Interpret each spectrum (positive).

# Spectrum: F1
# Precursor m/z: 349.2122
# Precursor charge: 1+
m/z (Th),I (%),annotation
70.0654,100.0,C4H8N+
115.0865,51.0,C5H11N2O+
233.1283,30.9,C13H17N2O2+ loss of C6H12O2
168.1382,20.3,C10H18NO+ loss of C9H11NO3
188.1068,16.9,C12H14NO+ loss of C7H15NO3
251.1390,15.5,C13H19N2O3+ loss of C6H10O
231.1701,14.7,C11H23N2O3+ loss of C8H6O
116.0705,7.2,C5H10NO2+
91.0541,6.7,C7H7+
215.1180,4.8,C13H15N2O+ loss of C6H14O3
349.2086,4.4,precursor
81.0700,3.7,
234.1121,3.5,
213.1597,3.3,
Ion C19H29N2O4+, likely [M+H]+ of C19H28N2O4; structure open. Elutes at 174 s.

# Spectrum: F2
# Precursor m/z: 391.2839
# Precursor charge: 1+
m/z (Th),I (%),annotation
355.2632,100.0,C24H35O2+ loss of 2 H2O
337.2521,31.4,C24H33O+ loss of 3 H2O
373.2739,15.6,C24H37O3+ loss of H2O
319.2416,15.2,C24H31+ loss of H8O4
145.1012,12.8,C11H13+
213.1636,12.3,C16H21+ loss of C8H18O4
356.2664,12.1,
159.1169,12.1,C12H15+
107.0854,11.3,C8H11+
173.1324,10.6,C13H17+
95.0855,9.8,C7H11+
149.0233,9.7,
147.1168,9.5,C11H15+
199.1480,9.5,C15H19+ loss of C9H20O4
105.0698,8.5,C8H9+
133.1011,8.0,C10H13+
93.0698,7.6,
109.1011,7.3,C8H13+
121.1011,7.2,C9H13+
81.0700,7.2,
119.0855,7.1,C9H11+
161.1325,6.9,C12H17+
241.1948,6.3,C18H25+ loss of C6H14O4
227.1791,5.7,C17H23+ loss of C7H16O4
261.1846,5.5,C17H25O2+ loss of C7H14O2
131.0855,5.4,C10H11+
135.1167,5.3,C10H15+
207.1377,4.8,C13H19O2+ loss of C11H20O2
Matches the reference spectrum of cholic acid. Formula C24H40O5, ion [M+H-H2O]+, structure CC(CCC(=O)O)C1CCC2C3C(O)CC4CC(O)CCC4(C)C3CC(O)C12C. Could also be 3a,4b,7a-trihydroxy-5b-cholanoic acid (CC(CCC(=O)O)C1CCC2C3C(O)CC4C(O)C(O)CCC4(C)C3CCC12C). (Lipids and lipid-like molecules > Steroids and steroid derivatives). Elutes at 179 s.

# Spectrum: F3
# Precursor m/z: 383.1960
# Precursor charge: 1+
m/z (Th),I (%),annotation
70.0654,100.0,C4H8N+
188.1069,46.0,C12H14NO+ loss of C10H13NO3
233.1285,26.5,C13H17N2O2+ loss of C9H10O2
265.1543,26.0,C14H21N2O3+ loss of C8H6O
115.0866,22.7,C5H11N2O+
91.0541,9.3,C7H7+
130.0862,9.1,C6H12NO2+
248.1277,7.7,C14H18NO3+ loss of C8H9NO
383.1967,4.5,precursor
84.0809,4.2,C5H10N+
247.1441,3.7,
215.1188,3.6,
189.1105,3.4,
99.0441,3.4,
351.1702,3.3,
Ion C22H27N2O4+, likely [M+H]+ of C22H26N2O4; structure open. Class: Carboxylic acids and derivatives. Elutes at 185 s.
Structure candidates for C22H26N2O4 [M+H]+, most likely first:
- 15% COC(=O)C(CCCNC(=O)Cc1ccccc1)NC(=O)Cc1ccccc1 (in silico)
- 85% other

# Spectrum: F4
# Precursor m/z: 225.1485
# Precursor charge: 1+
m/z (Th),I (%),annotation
81.0336,100.0,C5H5O+ loss of C8H16O2
193.1221,72.3,
83.0856,48.7,C6H11+ loss of C7H10O3
95.0491,46.6,C6H7O+ loss of C7H14O2
175.1115,31.9,
147.1167,31.8,C11H15+ loss of C2H6O3
91.0541,29.0,C7H7+ loss of C6H14O3
83.0492,28.3,C5H7O+ loss of C8H14O2
93.0698,26.2,C7H9+ loss of C6H12O3
81.0700,25.6,C6H9+ loss of C7H12O3
157.1011,25.4,
119.0855,25.0,C9H11+ loss of C4H10O3
79.0544,23.7,C6H7+ loss of C7H14O3
105.0698,22.7,C8H9+ loss of C5H12O3
133.1012,21.1,C10H13+ loss of C3H8O3
67.0545,20.2,C5H7+ loss of C8H14O3
111.0804,19.9,C7H11O+ loss of C6H10O2
129.0697,17.7,
149.0961,17.0,C10H13O+ loss of C3H8O2
131.0855,16.9,C10H11+ loss of C3H10O3
121.1011,16.1,C9H13+ loss of C4H8O3
95.0855,15.0,C7H11+ loss of C6H10O3
109.0648,13.9,C7H9O+ loss of C6H12O2
165.1273,13.5,
107.0854,13.2,C8H11+ loss of C5H10O3
207.1378,13.1,C13H19O2+ loss of H2O
55.0546,13.1,C4H7+ loss of C9H14O3
69.0701,10.0,C5H9+ loss of C8H12O3
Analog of FA 18:4;O; mass difference -68.0626, -C5H8. Formula C13H20O3, [M+H]+. The formula is firmer than the structure. Elutes at 188 s.

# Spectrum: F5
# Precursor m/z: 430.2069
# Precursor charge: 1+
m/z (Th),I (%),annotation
149.0598,100.0,C9H9O2+
89.0597,26.2,C4H9O2+
193.0859,15.7,C11H13O3+
115.0390,14.7,C5H7O3+
206.1903,9.4,C14H24N+
105.0334,8.8,C7H5O+
203.0912,7.9,C9H15O5+
113.0597,5.7,C6H9O2+
247.1175,5.5,C11H19O6+ loss of C9H13NO3
125.0962,4.5,C8H13O+
377.2321,4.2,
87.0441,4.0,
107.0855,3.6,
99.0441,3.4,
208.0274,3.4,
307.1169,3.3,
159.0654,3.3,
123.0804,3.1,
127.1117,3.0,
Ion C20H32NO9+, likely [M+NH4]+ of C20H28O9; structure open. Class: Benzene and substituted derivatives. Elutes at 191 s.
Structure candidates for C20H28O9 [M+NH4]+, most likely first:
- 13% O=C(CCCC(=O)OCCOCCOC(=O)c1ccccc1)OCCOCCO (in silico)
- 87% other

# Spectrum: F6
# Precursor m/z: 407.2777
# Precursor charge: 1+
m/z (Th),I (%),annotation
353.2475,100.0,C24H33O2+ loss of 3 H2O
243.1377,43.9,
307.2411,40.6,C23H31+ loss of CH8O5
335.2366,34.4,C24H31O+ loss of H8O4
371.2582,27.2,C24H35O3+ loss of 2 H2O
213.1636,16.9,C16H21+ loss of C8H18O5
271.1688,14.3,
147.1167,13.1,C11H15+
197.1323,12.8,C15H17+
245.1533,12.2,C16H21O2+ loss of C8H18O3
354.2509,12.1,
145.1011,11.9,C11H13+
389.2702,11.4,C24H37O4+ loss of H2O
107.0854,11.3,C8H11+
199.1480,10.6,C15H19+
81.0700,10.6,C6H9+
95.0855,10.5,C7H11+
93.0698,10.2,C7H9+
109.1012,9.4,C8H13+
227.1434,8.9,
161.1324,8.8,C12H17+
317.2258,8.6,C24H29+ loss of H10O5
159.1168,8.2,C12H15+
225.1641,7.9,
105.0699,7.8,C8H9+
253.1584,7.7,
119.0855,7.4,C9H11+
125.0961,7.4,
3-alpha-7-beta-12-keto, C24H38O5, [M+H]+, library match (level 2). SMILES CC(CCC(=O)O)C1CCC2C3C(O)CC4CC(O)CCC4(C)C3CC(=O)C12C. Compound class: Lipids and lipid-like molecules > Steroids and steroid derivatives. Elutes at 193 s.

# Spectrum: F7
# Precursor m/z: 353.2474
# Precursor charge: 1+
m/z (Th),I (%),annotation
353.2484,100.0,precursor
271.1688,76.3,C18H23O2+ loss of C6H10
235.1481,68.7,C18H19+ loss of C6H14O2
253.1585,56.0,C18H21O+ loss of C6H12O
335.2366,50.8,C24H31O+ loss of H2O
317.2263,36.7,C24H29+ loss of 2 H2O
297.1841,30.9,C20H25O2+ loss of C4H8
245.1533,27.8,C16H21O2+ loss of C8H12
143.0855,27.2,C11H11+
225.1638,19.4,C17H21+ loss of C7H12O2
95.0855,18.5,C7H11+
285.1842,18.3,C19H25O2+ loss of C5H8
209.1328,16.1,C16H17+ loss of C8H16O2
145.1011,15.0,C11H13+
157.1011,14.8,C12H13+ loss of C12H20O2
227.1431,13.4,C16H19O+ loss of C8H14O
183.1166,11.6,C14H15+ loss of C10H18O2
83.0856,11.0,C6H11+
169.1010,10.0,C13H13+ loss of C11H20O2
311.1997,9.9,C21H27O2+ loss of C3H6
199.1480,9.4,C15H19+ loss of C9H14O2
171.1167,9.1,C13H15+ loss of C11H18O2
185.1324,8.6,C14H17+ loss of C10H16O2
197.1320,8.4,C15H17+ loss of C9H16O2
249.1637,8.1,C19H21+ loss of C5H12O2
261.1637,7.5,
272.1720,7.5,
243.1376,7.1,C16H19O2+ loss of C8H14
Composition C24H33O2+; not identified further. Class: Steroids and steroid derivatives. May be an in-source fragment of F6. Elutes at 193 s.

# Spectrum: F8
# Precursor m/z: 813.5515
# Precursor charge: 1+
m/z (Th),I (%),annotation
353.2477,100.0,C24H33O2+
371.2580,46.1,C24H35O3+
389.2689,38.4,C24H37O4+
335.2365,37.9,C24H31O+
271.1689,22.0,C18H23O2+
81.0337,13.6,C5H5O+
317.2264,12.3,C24H29+
253.1589,11.3,C18H21O+
79.0545,10.2,C6H7+
354.2505,9.9,
245.1538,9.7,C16H21O2+
235.1492,9.1,C18H19+
407.2812,8.9,C24H39O5+
81.0699,8.8,C6H9+
105.0699,8.5,C8H9+
307.2405,8.3,C23H31+
83.0490,7.8,C5H7O+
243.1380,7.4,C16H19O2+
227.1433,7.1,C16H19O+
131.0858,6.9,C10H11+
93.0700,6.7,C7H9+
91.0543,6.6,C7H7+
95.0856,6.6,C7H11+
121.1014,6.5,C9H13+
95.0491,6.0,C6H7O+
107.0858,5.5,C8H11+
145.1010,5.3,C11H13+
157.1012,4.8,C12H13+
Composition C48H77O10+; not identified further. Class: Steroids and steroid derivatives. Elutes at 193 s.

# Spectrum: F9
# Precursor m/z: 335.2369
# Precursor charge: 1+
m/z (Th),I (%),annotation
209.1326,100.0,C16H17+ loss of C8H14O
227.1430,65.3,C16H19O+ loss of C8H12
317.2274,60.5,C24H29+ loss of H2O
119.0854,45.7,C9H11+
313.0959,34.8,
95.0855,30.2,C7H11+
93.0699,28.1,C7H9+
176.0701,23.6,
81.0701,23.5,C6H9+
107.0856,21.9,C8H11+
125.0960,20.4,C8H13O+
109.1012,19.7,C8H13+
253.1587,19.7,C18H21O+ loss of C6H10
183.1171,19.6,C14H15+ loss of C10H16O
133.1009,19.6,C10H13+
121.1010,19.0,C9H13+
235.1486,18.1,C18H19+ loss of C6H12O
331.1078,17.8,
145.1013,17.6,C11H13+ loss of C13H18O
85.0648,17.6,C5H9O+
69.0701,16.6,C5H9+
99.0441,16.5,
105.0701,16.1,C8H9+
171.1168,15.6,C13H15+ loss of C11H16O
149.0961,15.6,C10H13O+ loss of C14H18
147.1167,13.6,C11H15+ loss of C13H16O
121.0649,13.4,C8H9O+
157.1014,13.2,C12H13+ loss of C12H18O
Tentative composition C24H31O+. May be an in-source fragment. Possibly an in-source product of F6. Elutes at 194 s.

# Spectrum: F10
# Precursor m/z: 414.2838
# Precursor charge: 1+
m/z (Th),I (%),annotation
414.2843,100.0,precursor
85.0285,88.8,C4H5O2+
89.0597,58.0,
221.1536,41.4,C14H21O2+ loss of C8H19NO4
133.0859,29.1,
60.0812,25.3,C3H10N+
203.1431,19.0,C14H19O+
175.1481,17.2,C13H19+
119.0856,17.1,C9H11+
185.1323,16.6,C14H17+
125.0961,16.1,C8H13O+
93.0698,14.0,C7H9+
137.0960,13.4,C9H13O+
81.0700,12.0,C6H9+
123.0803,11.2,C8H11O+
107.0853,10.5,C8H11+
95.0855,10.3,C7H11+
99.0440,9.5,C5H7O2+
121.1012,9.2,C9H13+
323.1853,8.6,
109.1011,8.4,C8H13+
133.1011,8.3,C10H13+
209.1171,8.2,C12H17O3+
121.0647,7.9,C8H9O+
130.0652,7.8,C9H8N+
194.1540,7.8,C12H20NO+
105.0698,7.7,C8H9+
79.0543,7.7,C6H7+
Lipid: CAR 15:2;O2 (C22H39NO6, [M+H]+). Elutes at 197 s.

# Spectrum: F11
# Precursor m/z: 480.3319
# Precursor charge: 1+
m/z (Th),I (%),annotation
121.0648,100.0,C8H9O+
180.1019,59.6,C10H14NO2+
280.1902,26.0,C16H26NO3+
480.3330,22.6,precursor
366.2278,11.0,C20H32NO5+ loss of C7H14O
173.1174,5.7,C9H17O3+
109.1012,3.7,
122.0681,3.5,
155.1069,3.3,
187.1328,3.1,
Composition C27H46NO6+; not identified further. Elutes at 200 s.

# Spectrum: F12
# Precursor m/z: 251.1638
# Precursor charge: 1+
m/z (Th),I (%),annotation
81.0700,100.0,C6H9+ loss of C9H14O3
95.0855,97.9,C7H11+ loss of C8H12O3
93.0698,93.8,C7H9+ loss of C8H14O3
251.1634,93.1,precursor
109.0647,76.6,C7H9O+ loss of C8H14O2
233.1535,66.9,C15H21O2+ loss of H2O
109.1010,65.9,C8H13+ loss of C7H10O3
107.0854,61.1,C8H11+ loss of C7H12O3
121.0647,58.3,C8H9O+ loss of C7H14O2
135.0802,56.1,C9H11O+ loss of C6H12O2
133.1010,56.0,C10H13+ loss of C5H10O3
73.0285,55.1,
105.0700,51.6,C8H9+ loss of C7H14O3
67.0545,51.4,C5H7+ loss of C10H16O3
121.1009,47.6,C9H13+ loss of C6H10O3
105.0335,47.4,
153.0911,45.8,C9H13O2+ loss of C6H10O
119.0855,45.2,C9H11+ loss of C6H12O3
95.0489,45.1,
69.0701,44.2,C5H9+ loss of C10H14O3
149.0963,38.7,C10H13O+ loss of C5H10O2
147.1171,38.1,C11H15+ loss of C4H8O3
83.0490,37.8,C5H7O+ loss of C10H16O2
99.0804,37.2,
191.1438,35.4,C13H19O+ loss of C2H4O2
87.0440,34.1,C4H7O2+ loss of C11H16O
123.0805,33.2,C8H11O+ loss of C7H12O2
175.1112,33.1,
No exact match. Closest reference: 2-Methyl-6-methylidene-9-propan-2-yl-11-oxatricyclo[6.2.1.01,5]undecan-8-ol, C=C1CC2(O)OC3(CC2C(C)C)C(C)CCC13 ([M+H-H2O]+ 219.1743), shifted by +31.9898 (+O2). That gives C15H23O3+. The formula is firmer than the structure. Elutes at 204 s.

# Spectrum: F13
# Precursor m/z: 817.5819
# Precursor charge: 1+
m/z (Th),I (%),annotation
355.2632,100.0,C24H35O2+
373.2737,39.2,C24H37O3+
356.2665,10.9,
337.2520,6.3,C24H33O+
213.1636,5.8,C16H21+
245.1532,5.0,C16H21O2+
374.2773,4.6,
319.2417,4.6,C24H31+
159.1169,3.8,
199.1479,3.7,
Composition C48H81O10+; not identified further. Class: Steroids and steroid derivatives. Elutes at 207 s.
Structure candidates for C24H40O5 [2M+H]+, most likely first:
- 30% Muricholic acid, CC(CCC(=O)O)C1CCC2C3C(O)C(O)C4CC(O)CCC4(C)C3CCC12C
- 70% other

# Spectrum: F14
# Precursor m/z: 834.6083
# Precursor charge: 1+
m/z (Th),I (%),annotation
355.2632,100.0,C24H35O2+
373.2738,57.2,C24H37O3+
426.3213,11.5,C24H44NO5+
356.2666,9.7,
337.2521,5.9,C24H33O+
374.2771,5.9,
245.1533,4.3,C16H21O2+
213.1636,3.7,
319.2413,3.6,
Composition C48H84NO10+; not identified further. Elutes at 207 s.

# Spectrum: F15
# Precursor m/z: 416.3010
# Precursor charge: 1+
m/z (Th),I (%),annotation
89.0597,100.0,
85.0285,67.4,C4H5O2+
416.3008,64.3,precursor
133.0859,52.1,
73.0287,24.7,C3H5O2+
259.1901,24.0,C14H27O4+ loss of C8H15NO2
60.0812,16.8,C3H10N+
177.1122,11.7,
177.1637,11.1,C13H21+
95.0856,10.8,C7H11+
93.0700,10.3,C7H9+
125.0961,8.6,C8H13O+
107.0856,8.6,C8H11+
195.1746,8.4,C13H23O+
81.0700,8.4,C6H9+
209.1171,8.1,C12H17O3+
99.0440,7.9,C5H7O2+
90.0629,7.5,
121.1011,6.9,C9H13+
83.0857,6.8,C6H11+
109.1012,6.6,C8H13+
121.0649,6.3,C8H9O+
87.0440,6.3,C4H7O2+
210.1207,5.8,
325.2014,5.8,
134.0892,5.8,
97.1011,5.6,C7H13+
111.0804,5.4,C7H11O+
CAR 15:1;O2, C22H41NO6, [M+H]+; acylcarnitine by its class-specific fragments. Elutes at 208 s.

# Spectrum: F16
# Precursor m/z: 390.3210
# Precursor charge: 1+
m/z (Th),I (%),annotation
109.1012,100.0,C8H13+
203.1276,96.1,C10H19O4+ loss of C11H25NO
153.0910,93.1,C9H13O2+
149.0233,86.8,
125.0961,86.7,C8H13O+
171.1016,73.9,C9H15O3+
107.0855,66.1,C8H11+
70.0654,58.4,
115.0866,49.5,
135.0805,34.6,C9H11O+
93.0699,34.4,C7H9+
81.0700,29.5,C6H9+
233.1287,29.4,
97.1013,27.4,C7H13+
71.0858,24.5,C5H11+
111.0802,23.9,C7H11O+
67.0546,20.6,C5H7+
95.0856,19.9,C7H11+
173.1173,17.8,C9H17O3+
121.1011,16.9,C9H13+
133.1011,16.8,C10H13+
119.0855,16.6,C9H11+
69.0702,16.1,C5H9+
83.0857,15.2,C6H11+
109.0647,14.6,C7H9O+
323.1858,14.5,
99.0803,13.8,C6H11O+
149.0962,13.6,C10H13O+
Composition C21H44NO5+; not identified further. Elutes at 212 s.

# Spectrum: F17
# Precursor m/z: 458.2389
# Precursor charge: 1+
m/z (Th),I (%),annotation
149.0597,100.0,C9H9O2+
163.0753,37.2,C10H11O2+
59.0496,25.9,C3H7O+
89.0597,24.7,C4H9O2+
105.0335,18.0,C7H5O+
173.0809,16.5,C8H13O4+
193.0859,15.0,C11H13O3+
117.0910,12.6,C6H13O2+
133.0860,10.4,C6H13O3+
115.0390,6.1,C5H7O3+
159.0654,5.8,C7H11O4+
127.0753,5.5,C7H11O2+
150.0632,4.6,
365.1606,4.4,C19H25O7+ loss of C3H11NO2
93.0698,4.0,C7H9+
107.0855,3.9,
125.0959,3.8,
81.0700,3.5,
99.0440,3.5,
261.1327,3.4,
87.0441,3.4,
307.1172,3.4,
86.0964,3.4,
95.0855,3.1,
155.0702,3.0,
Ion C22H36NO9+, likely [M+NH4]+ of C22H32O9; structure open. Class: Benzene and substituted derivatives. Elutes at 214 s.

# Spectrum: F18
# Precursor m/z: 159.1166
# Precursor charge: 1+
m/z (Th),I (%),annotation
159.1169,100.0,precursor
131.0855,36.4,C10H11+ loss of C2H4
117.0698,32.0,C9H9+ loss of C3H6
128.9506,8.5,
105.0698,8.4,C8H9+ loss of C4H6
55.9349,8.1,
81.0700,8.0,C6H9+ loss of C6H6
146.9613,7.5,
91.0541,7.3,C7H7+ loss of C5H8
113.9634,6.6,
97.0648,5.3,
117.9598,4.4,
135.9451,4.2,
141.0909,3.5,
79.0545,2.9,C6H7+ loss of C6H8
95.0854,2.8,C7H11+ loss of C5H4
72.9373,2.8,
132.0656,2.6,
76.9281,2.5,
153.9557,2.5,
132.0887,2.4,
90.9475,2.3,
139.0515,2.3,
125.9610,2.3,
88.9689,2.0,
93.0696,2.0,C7H9+ loss of C5H6
131.9743,1.4,
107.9504,1.4,
Composition C12H15+; not identified further. Elutes at 214 s.
Structure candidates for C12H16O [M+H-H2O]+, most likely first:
- 9% 4,6-dimethyl-1,2,3,4-tetrahydronaphthalen-1-ol, Cc1ccc2c(c1)C(C)CCC2O
- 9% 1,6-dimethyl-3,4-dihydro-2H-naphthalen-1-ol, Cc1ccc2c(c1)CCCC2(C)O
- 5% 4,5-dimethyl-1,2,3,4-tetrahydronaphthalen-1-ol, Cc1cccc2c1C(C)CCC2O
- 3% 2,2,5-trimethyl-1,3-dihydroinden-1-ol, Cc1ccc2c(c1)CC(C)(C)C2O
- 74% other

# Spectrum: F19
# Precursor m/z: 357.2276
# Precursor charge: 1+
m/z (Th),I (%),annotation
95.0855,100.0,C7H11+
81.0700,74.4,C6H9+
109.1012,73.1,C8H13+
93.0699,69.5,C7H9+
125.0962,61.9,C8H13O+
73.0286,61.6,C3H5O2+
107.0856,59.4,C8H11+
289.1796,56.3,C18H25O3+ loss of CH8O3
97.0647,55.5,C6H9O+
85.0284,51.7,C4H5O2+
123.0804,50.6,C8H11O+
137.0961,45.9,C9H13O+
151.0752,45.8,C9H11O2+
119.0855,45.0,C9H11+
133.1010,44.8,C10H13+
67.0546,42.5,C5H7+
89.0597,42.5,C4H9O2+
155.1069,42.3,C9H15O2+
69.0702,41.6,C5H9+
97.1011,41.3,C7H13+
153.0908,41.0,C9H13O2+
151.1117,39.6,C10H15O+
111.0807,36.3,C7H11O+
99.0804,36.0,C6H11O+
135.0805,35.9,C9H11O+
121.1012,35.9,C9H13+
121.0646,35.6,C8H9O+
109.0648,35.0,C7H9O+
Ion C19H33O6+; neutral C19H32O6, RDBE 4; structure open. Elutes at 216 s.

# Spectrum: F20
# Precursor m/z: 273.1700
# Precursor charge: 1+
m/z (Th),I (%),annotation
227.1278,100.0,C12H19O4+ loss of C2H6O
191.1066,77.6,C12H15O2+ loss of C2H10O3
181.1223,65.2,C11H17O2+ loss of C3H8O3
163.1117,55.1,C11H15O+ loss of C3H10O4
111.0440,51.3,C6H7O2+ loss of C8H18O3
153.1273,34.8,C10H17O+ loss of C4H8O4
209.1169,30.6,C12H17O3+ loss of C2H8O2
254.2475,25.4,
109.1012,18.4,C8H13+ loss of C6H12O5
67.0545,17.1,C5H7+
145.1012,15.9,C11H13+ loss of C3H12O5
255.2508,15.7,
121.1010,13.6,C9H13+ loss of C5H12O5
135.1168,13.3,C10H15+ loss of C4H10O5
81.0701,13.2,C6H9+ loss of C8H16O5
111.0803,13.0,C7H11O+ loss of C7H14O4
93.0698,10.9,C7H9+ loss of C7H16O5
95.0855,10.8,C7H11+ loss of C7H14O5
173.0961,10.0,C12H13O+ loss of C2H12O4
121.0649,10.0,C8H9O+ loss of C6H16O4
147.1172,9.9,C11H15+ loss of C3H10O5
107.0855,9.6,C8H11+ loss of C6H14O5
241.1432,9.5,C13H21O4+ loss of CH4O
83.0492,9.3,C5H7O+ loss of C9H18O4
131.0858,7.5,C10H11+ loss of C4H14O5
149.0959,7.3,C10H13O+ loss of C4H12O4
79.0543,6.8,C6H7+ loss of C8H18O5
55.0550,6.6,C4H7+
Ion C14H25O5+, likely [M+H]+ of C14H24O5; structure open. Elutes at 217 s.

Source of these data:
Source given for the study: environmental samples
Mass spectrometer: Q Exactive
Preparation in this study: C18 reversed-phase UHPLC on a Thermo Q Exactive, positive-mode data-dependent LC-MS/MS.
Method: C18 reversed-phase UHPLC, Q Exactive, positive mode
Data set: EMP 500 Metabolomics
